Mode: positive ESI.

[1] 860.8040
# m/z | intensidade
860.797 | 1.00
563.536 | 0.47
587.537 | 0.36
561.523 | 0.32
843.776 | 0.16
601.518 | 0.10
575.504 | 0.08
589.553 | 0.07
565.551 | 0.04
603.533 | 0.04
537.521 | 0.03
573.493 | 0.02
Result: Level 3: C55H102O5 | [M+NH4]+ | TG O-52:3 or isomer. (ether triacylglycerol). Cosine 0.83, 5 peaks. Retention 10.7 min.
Annotated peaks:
  860.797 C55H106NO5+ (precursor)
  587.537 C39H71O3+
  575.504 C37H67O4+
  563.536 C37H71O3+
  561.523 C37H69O3+

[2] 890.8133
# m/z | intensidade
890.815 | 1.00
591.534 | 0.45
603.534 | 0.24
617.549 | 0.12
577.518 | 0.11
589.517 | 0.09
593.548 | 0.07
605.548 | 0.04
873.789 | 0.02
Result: Lipid: TG 53:2 (C56H104O6, [M+NH4]+). Retention 10.7 min.
Annotated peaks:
  890.815 C56H108NO6+ (precursor)
  873.789 C56H105O6+ (loss of NH3)
  617.549 C40H73O4+
  605.548 C39H73O4+
  603.534 C39H71O4+
  593.548 C38H73O4+
  591.534 C38H71O4+
  589.517 C38H69O4+
  577.518 C37H69O4+

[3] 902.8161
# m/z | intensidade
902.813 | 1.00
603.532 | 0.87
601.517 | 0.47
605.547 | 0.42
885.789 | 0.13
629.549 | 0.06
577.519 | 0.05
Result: triacylglycerol; TG 54:3; C57H104O6; [M+NH4]+. Retention 10.6 min.
Annotated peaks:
  902.813 C57H108NO6+ (precursor)
  885.789 C57H105O6+ (loss of NH3)
  629.549 C41H73O4+
  605.547 C39H73O4+
  603.532 C39H71O4+
  601.517 C39H69O4+
  577.519 C37H69O4+

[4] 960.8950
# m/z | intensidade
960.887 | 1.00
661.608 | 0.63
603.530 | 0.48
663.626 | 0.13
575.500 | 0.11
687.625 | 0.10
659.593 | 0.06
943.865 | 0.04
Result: Level 3: TG 58:2 | C61H114O6 | [M+NH4]+. Retention 11.2 min.
Annotated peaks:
  960.887 C61H118NO6+ (precursor)
  943.865 C61H115O6+ (loss of NH3)
  687.625 C45H83O4+
  663.626 C43H83O4+
  659.593 C43H79O4+
  603.530 C39H71O4+
  575.500 C37H67O4+

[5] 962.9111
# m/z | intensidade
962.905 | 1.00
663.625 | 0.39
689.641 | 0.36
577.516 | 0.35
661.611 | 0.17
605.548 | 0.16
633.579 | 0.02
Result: Level 3: TG 58:1 | C61H116O6 | [M+NH4]+. Retention 11.5 min.
Annotated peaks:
  962.905 C61H120NO6+ (precursor)
  689.641 C45H85O4+
  663.625 C43H83O4+
  661.611 C43H81O4+
  633.579 C41H77O4+
  605.548 C39H73O4+
  577.516 C37H69O4+

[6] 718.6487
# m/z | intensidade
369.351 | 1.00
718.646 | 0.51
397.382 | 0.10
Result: cholesteryl ester; CE 22:4; C49H80O2; [M+NH4]+. Double-bond position and branching are not determined. Retention 10.8 min.
Annotated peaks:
  718.646 C49H84NO2+ (precursor)
  397.382 C29H49+
  369.351 C27H45+

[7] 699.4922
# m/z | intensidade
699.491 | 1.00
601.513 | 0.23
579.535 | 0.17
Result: C37H73NaO8P+; most likely C37H73O8P as [M+Na]+. No structure assigned. Likely class: Glycerophospholipids. Retention 11.4 min.
Annotated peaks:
  699.491 C37H73NaO8P+ (precursor)
  601.513 C37H70NaO4+ (loss of H3PO4)
  579.535 C35H72NaO4+

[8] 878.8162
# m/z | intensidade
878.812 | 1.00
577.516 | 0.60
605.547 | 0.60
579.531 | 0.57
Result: Lipid: TG 52:1 (C55H104O6, [M+NH4]+). Retention 10.8 min.
Annotated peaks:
  878.812 C55H108NO6+ (precursor)
  605.547 C39H73O4+
  579.531 C37H71O4+
  577.516 C37H69O4+

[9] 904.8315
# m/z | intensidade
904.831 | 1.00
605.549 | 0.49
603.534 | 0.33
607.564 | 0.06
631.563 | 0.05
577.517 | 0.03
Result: Level 3: TG 54:2 | C57H106O6 | [M+NH4]+. Retention 10.8 min.
Annotated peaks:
  904.831 C57H110NO6+ (precursor)
  631.563 C41H75O4+
  607.564 C39H75O4+
  605.549 C39H73O4+
  603.534 C39H71O4+
  577.517 C37H69O4+

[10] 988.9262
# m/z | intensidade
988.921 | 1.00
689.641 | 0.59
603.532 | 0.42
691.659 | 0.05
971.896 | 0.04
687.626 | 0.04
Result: Level 3: TG 60:2 | C63H118O6 | [M+NH4]+. Retention 11.5 min.
Annotated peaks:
  988.921 C63H122NO6+ (precursor)
  971.896 C63H119O6+ (loss of NH3)
  691.659 C45H87O4+
  689.641 C45H85O4+
  687.626 C45H83O4+
  603.532 C39H71O4+

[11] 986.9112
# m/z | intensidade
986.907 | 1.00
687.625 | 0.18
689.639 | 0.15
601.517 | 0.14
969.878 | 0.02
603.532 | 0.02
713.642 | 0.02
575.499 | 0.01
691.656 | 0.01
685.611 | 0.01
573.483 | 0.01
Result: Level 3: TG 60:3 | C63H116O6 | [M+NH4]+. Retention 11.3 min.
Annotated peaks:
  986.907 C63H120NO6+ (precursor)
  969.878 C63H117O6+ (loss of NH3)
  713.642 C47H85O4+
  691.656 C45H87O4+
  689.639 C45H85O4+
  687.625 C45H83O4+
  685.611 C45H81O4+
  603.532 C39H71O4+
  601.517 C39H69O4+
  575.499 C37H67O4+
  573.483 C37H65O4+

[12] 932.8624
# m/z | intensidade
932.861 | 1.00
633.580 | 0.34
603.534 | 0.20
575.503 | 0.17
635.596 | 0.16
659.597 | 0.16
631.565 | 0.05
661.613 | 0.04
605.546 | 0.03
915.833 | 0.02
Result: [M+NH4]+ of TG 56:2, C59H110O6 (rule-based lipid annotation). Retention 11.0 min.
Annotated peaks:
  932.861 C59H114NO6+ (precursor)
  915.833 C59H111O6+ (loss of NH3)
  661.613 C43H81O4+
  659.597 C43H79O4+
  635.596 C41H79O4+
  633.580 C41H77O4+
  631.565 C41H75O4+
  605.546 C39H73O4+
  603.534 C39H71O4+
  575.503 C37H67O4+

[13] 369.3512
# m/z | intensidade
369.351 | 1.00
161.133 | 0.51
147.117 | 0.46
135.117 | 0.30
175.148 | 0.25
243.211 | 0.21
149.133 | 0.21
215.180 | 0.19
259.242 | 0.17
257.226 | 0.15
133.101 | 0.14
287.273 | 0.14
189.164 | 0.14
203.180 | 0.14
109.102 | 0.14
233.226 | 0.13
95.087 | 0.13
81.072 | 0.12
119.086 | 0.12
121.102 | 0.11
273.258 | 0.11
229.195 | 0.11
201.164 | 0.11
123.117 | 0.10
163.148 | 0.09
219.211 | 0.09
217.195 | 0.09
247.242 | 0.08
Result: Ion formula C27H45+; adduct and structure open. Likely class: Steroids and steroid derivatives. Retention 10.9 min.
Annotated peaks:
  369.351 C27H45+ (precursor)
  287.273 C21H35+ (loss of C6H10)
  273.258 C20H33+ (loss of C7H12)
  259.242 C19H31+
  257.226 C19H29+
  247.242 C18H31+
  243.211 C18H27+
  233.226 C17H29+
  229.195 C17H25+
  219.211 C16H27+
  217.195 C16H25+
  215.180 C16H23+
  203.180 C15H23+
  201.164 C15H21+
  189.164 C14H21+
  175.148 C13H19+
  163.148 C12H19+
  161.133 C12H17+
  149.133 C11H17+
  147.117 C11H15+
  135.117 C10H15+
  133.101 C10H13+
  123.117 C9H15+
  121.102 C9H13+
  119.086 C9H11+
  109.102 C8H13+

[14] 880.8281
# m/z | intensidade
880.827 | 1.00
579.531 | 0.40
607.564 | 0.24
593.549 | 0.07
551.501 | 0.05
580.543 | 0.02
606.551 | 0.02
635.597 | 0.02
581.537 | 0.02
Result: triacylglycerol; TG 52:0; C55H106O6; [M+NH4]+. Retention 11.0 min.
Annotated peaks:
  880.827 C55H110NO6+ (precursor)
  635.597 C41H79O4+
  607.564 C39H75O4+
  593.549 C38H73O4+
  579.531 C37H71O4+
  551.501 C35H67O4+

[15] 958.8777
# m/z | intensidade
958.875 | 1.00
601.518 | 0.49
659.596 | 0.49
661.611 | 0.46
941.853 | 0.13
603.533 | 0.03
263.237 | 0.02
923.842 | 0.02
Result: triacylglycerol; TG 58:3; C61H112O6; [M+NH4]+. Retention 11.0 min.
Annotated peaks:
  958.875 C61H116NO6+ (precursor)
  941.853 C61H113O6+ (loss of NH3)
  923.842 C61H111O5+ (loss of H2O + NH3)
  661.611 C43H81O4+
  659.596 C43H79O4+
  603.533 C39H71O4+
  601.518 C39H69O4+
  263.237 C18H31O+

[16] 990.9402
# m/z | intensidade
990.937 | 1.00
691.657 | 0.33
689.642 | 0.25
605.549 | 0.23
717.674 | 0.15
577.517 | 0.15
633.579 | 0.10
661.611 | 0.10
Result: [M+NH4]+ of TG 60:1, C63H120O6 (rule-based lipid annotation). Sum composition; the individual chains are not resolved. Retention 11.7 min.
Annotated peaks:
  990.937 C63H124NO6+ (precursor)
  717.674 C47H89O4+
  691.657 C45H87O4+
  689.642 C45H85O4+
  661.611 C43H81O4+
  633.579 C41H77O4+
  605.549 C39H73O4+
  577.517 C37H69O4+

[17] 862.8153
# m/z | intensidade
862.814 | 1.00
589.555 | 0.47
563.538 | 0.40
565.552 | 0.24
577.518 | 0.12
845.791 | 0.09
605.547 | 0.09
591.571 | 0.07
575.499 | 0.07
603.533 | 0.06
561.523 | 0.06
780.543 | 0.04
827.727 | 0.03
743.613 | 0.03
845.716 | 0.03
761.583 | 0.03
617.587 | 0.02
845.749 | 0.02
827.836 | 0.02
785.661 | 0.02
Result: C55H104O5, [M+NH4]+: TG O-52:2 or an isomer (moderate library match). (ether triacylglycerol). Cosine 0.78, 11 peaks. Retention 11.0 min.
Annotated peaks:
  862.814 C55H108NO5+ (precursor)
  589.555 C39H73O3+
  577.518 C37H69O4+
  563.538 C37H71O3+
  561.523 C37H69O3+

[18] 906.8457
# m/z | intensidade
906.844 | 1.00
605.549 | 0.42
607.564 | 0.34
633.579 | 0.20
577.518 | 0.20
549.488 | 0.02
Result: Lipid: TG 54:1 (C57H108O6, [M+NH4]+). Retention 11.0 min.
Annotated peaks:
  906.844 C57H112NO6+ (precursor)
  633.579 C41H77O4+
  607.564 C39H75O4+
  605.549 C39H73O4+
  577.518 C37H69O4+
  549.488 C35H65O4+

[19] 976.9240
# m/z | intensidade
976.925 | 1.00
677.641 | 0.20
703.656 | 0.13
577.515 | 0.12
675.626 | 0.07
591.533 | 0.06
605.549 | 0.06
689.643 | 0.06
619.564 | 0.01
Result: Lipid: TG 59:1 (C62H118O6, [M+NH4]+). Retention 11.6 min.
Annotated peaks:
  976.925 C62H122NO6+ (precursor)
  703.656 C46H87O4+
  689.643 C45H85O4+
  677.641 C44H85O4+
  675.626 C44H83O4+
  619.564 C40H75O4+
  605.549 C39H73O4+
  591.533 C38H71O4+
  577.515 C37H69O4+

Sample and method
Species: Homo sapiens
This injection: treatment: peak exercise; method: reversed-phase LC-MS, positive mode, QTOF; clinical group: healthy control; material: plasma
Project: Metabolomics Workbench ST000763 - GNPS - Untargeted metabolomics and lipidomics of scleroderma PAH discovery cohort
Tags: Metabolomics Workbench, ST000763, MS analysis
